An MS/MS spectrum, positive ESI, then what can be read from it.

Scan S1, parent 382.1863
strong (>30%): 95.086 [C7H11+] 276.160 [C16H22NO3+ loss of C3H6O4] 262.144 [C15H20NO3+ loss of C4H8O4] 336.182 [C18H26NO5+ loss of CH2O2] 201.091 [C13H13O2+ loss of C6H15NO5] 145.101 [C11H13+] 347.186 329.175 294.170 [C16H24NO4+ loss of C3H4O3] 217.123 [C14H17O2+ loss of C5H11NO5] 157.102 [C12H13+] 234.149 [C14H20NO2+ loss of C5H8O5] 185.096 [C13H13O+ loss of C6H15NO6]
medium (5-30%): 155.107 [C9H15O2+]
Which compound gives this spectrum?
Composition C19H28NO7+; not identified further. tR 427 s.

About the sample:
Source given for the study: environmental samples
MS platform: Q Exactive
Study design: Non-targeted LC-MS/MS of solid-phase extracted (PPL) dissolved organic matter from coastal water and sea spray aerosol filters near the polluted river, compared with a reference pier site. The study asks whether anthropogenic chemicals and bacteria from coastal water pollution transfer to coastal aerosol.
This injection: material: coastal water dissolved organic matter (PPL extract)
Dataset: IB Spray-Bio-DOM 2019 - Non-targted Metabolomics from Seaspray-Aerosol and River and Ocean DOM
